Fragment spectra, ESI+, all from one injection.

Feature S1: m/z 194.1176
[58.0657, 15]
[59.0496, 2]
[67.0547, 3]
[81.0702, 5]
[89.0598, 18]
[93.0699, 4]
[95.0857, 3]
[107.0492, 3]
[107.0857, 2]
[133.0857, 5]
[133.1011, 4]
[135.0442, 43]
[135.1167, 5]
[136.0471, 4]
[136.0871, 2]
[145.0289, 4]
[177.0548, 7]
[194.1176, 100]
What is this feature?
Ion formula C11H16NO2+; adduct and structure open. (p = 1.00). It comes off at 4.8 min.
Peak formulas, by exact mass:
- 194.1176: precursor
- 135.1167: C10H15+
- 135.0442: C8H7O2+
- 133.1011: C10H13+
- 107.0857: C8H11+
- 107.0492: C7H7O+
- 95.0857: C7H11+
- 93.0699: C7H9+
- 81.0702: C6H9+
- 67.0547: C5H7+
- 59.0496: C3H7O+
- 58.0657: C3H8N+
Candidates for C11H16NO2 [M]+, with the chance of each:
- 15% (4-carboxyphenyl)methyl-trimethylazanium, C[N+](C)(C)Cc1ccc(C(=O)O)cc1
- 85% other

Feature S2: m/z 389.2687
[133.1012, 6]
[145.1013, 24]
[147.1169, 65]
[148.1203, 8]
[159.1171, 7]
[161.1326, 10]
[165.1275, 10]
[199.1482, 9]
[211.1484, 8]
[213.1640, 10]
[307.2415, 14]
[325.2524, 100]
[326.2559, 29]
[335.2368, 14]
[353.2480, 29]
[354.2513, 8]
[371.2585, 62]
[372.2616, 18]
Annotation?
Ion formula C24H37O4+; adduct and structure open. Class: Steroids and steroid derivatives. (p = 1.00). It comes off at 4.8 min.
Peak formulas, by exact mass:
- 371.2585: C24H35O3+
- 353.2480: C24H33O2+
- 335.2368: C24H31O+
- 325.2524: C23H33O+
- 307.2415: C23H31+
- 213.1640: C16H21+
- 211.1484: C16H19+
- 199.1482: C15H19+
- 165.1275: C11H17O+
- 161.1326: C12H17+
- 159.1171: C12H15+
- 147.1169: C11H15+
- 145.1013: C11H13+
- 133.1012: C10H13+

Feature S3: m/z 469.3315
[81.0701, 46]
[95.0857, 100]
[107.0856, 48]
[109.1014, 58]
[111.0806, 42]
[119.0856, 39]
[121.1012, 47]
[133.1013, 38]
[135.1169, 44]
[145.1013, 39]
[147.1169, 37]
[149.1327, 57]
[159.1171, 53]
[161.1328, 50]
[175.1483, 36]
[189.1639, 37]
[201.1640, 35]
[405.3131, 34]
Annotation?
Ion formula C30H45O4+; adduct and structure open. Class: Prenol lipids. (p = 1.00). It comes off at 4.9 min.
Peak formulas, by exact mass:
- 405.3131: C29H41O+
- 201.1640: C15H21+
- 189.1639: C14H21+
- 175.1483: C13H19+
- 161.1328: C12H17+
- 159.1171: C12H15+
- 149.1327: C11H17+
- 147.1169: C11H15+
- 145.1013: C11H13+
- 135.1169: C10H15+
- 133.1013: C10H13+
- 121.1012: C9H13+
- 119.0856: C9H11+
- 111.0806: C7H11O+
- 109.1014: C8H13+
- 107.0856: C8H11+
- 95.0857: C7H11+
- 81.0701: C6H9+

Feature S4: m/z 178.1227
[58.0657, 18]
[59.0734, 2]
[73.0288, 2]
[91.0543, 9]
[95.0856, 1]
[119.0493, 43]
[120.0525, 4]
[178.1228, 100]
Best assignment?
Ion formula C11H16NO+; adduct and structure open. (p = 1.00). It comes off at 4.9 min.
Peak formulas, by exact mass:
- 178.1228: precursor
- 119.0493: C8H7O+
- 91.0543: C7H7+
- 58.0657: C3H8N+
Candidates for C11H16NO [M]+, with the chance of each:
- 34% (3-formylphenyl)methyl-trimethylazanium, C[N+](C)(C)Cc1cccc(C=O)c1
- 27% (2-formylphenyl)methyl-trimethylazanium, C[N+](C)(C)Cc1ccccc1C=O
- 16% trimethyl(phenacyl)azanium, C[N+](C)(C)CC(=O)c1ccccc1
- 4% (4-formylphenyl)methyl-trimethylazanium, C[N+](C)(C)Cc1ccc(C=O)cc1
- 19% other

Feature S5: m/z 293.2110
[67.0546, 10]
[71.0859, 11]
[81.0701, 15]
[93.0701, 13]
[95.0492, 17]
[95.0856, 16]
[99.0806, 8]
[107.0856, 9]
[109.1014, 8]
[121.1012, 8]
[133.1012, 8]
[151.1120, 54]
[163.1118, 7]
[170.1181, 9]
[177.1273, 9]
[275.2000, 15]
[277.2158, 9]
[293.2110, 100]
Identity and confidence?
Ion formula C18H29O3+; adduct and structure open. (p = 1.00). It comes off at 5.1 min.
Peak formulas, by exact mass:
- 293.2110: precursor
- 275.2000: C18H27O2+
- 177.1273: C12H17O+
- 163.1118: C11H15O+
- 151.1120: C10H15O+
- 133.1012: C10H13+
- 121.1012: C9H13+
- 109.1014: C8H13+
- 107.0856: C8H11+
- 99.0806: C6H11O+
- 95.0856: C7H11+
- 95.0492: C6H7O+
- 93.0701: C7H9+
- 81.0701: C6H9+
- 71.0859: C5H11+
- 67.0546: C5H7+

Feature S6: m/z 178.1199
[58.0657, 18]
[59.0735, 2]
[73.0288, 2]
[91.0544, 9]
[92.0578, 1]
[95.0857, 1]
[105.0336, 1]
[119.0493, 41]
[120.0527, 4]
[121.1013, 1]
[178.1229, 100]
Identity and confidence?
C11H16NO+; most likely C11H15NO as [M+H]+. No structure assigned. (p = 0.91). It comes off at 5.1 min.
Peak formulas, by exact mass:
- 178.1229: precursor
- 119.0493: C8H7O+
- 91.0544: C7H7+
- 58.0657: C3H8N+

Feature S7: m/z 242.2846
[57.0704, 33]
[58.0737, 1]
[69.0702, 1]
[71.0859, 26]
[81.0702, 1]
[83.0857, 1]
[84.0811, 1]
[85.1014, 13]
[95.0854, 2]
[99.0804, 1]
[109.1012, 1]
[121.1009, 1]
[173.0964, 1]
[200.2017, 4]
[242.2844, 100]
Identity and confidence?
Ion formula C16H36N+; adduct and structure open. (p = 1.00). It comes off at 5.1 min.
Peak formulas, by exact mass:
- 242.2844: precursor
- 85.1014: C6H13+
- 83.0857: C6H11+
- 71.0859: C5H11+
- 57.0704: C4H9+

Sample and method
Species: Mus musculus
MS platform: Q Exactive
This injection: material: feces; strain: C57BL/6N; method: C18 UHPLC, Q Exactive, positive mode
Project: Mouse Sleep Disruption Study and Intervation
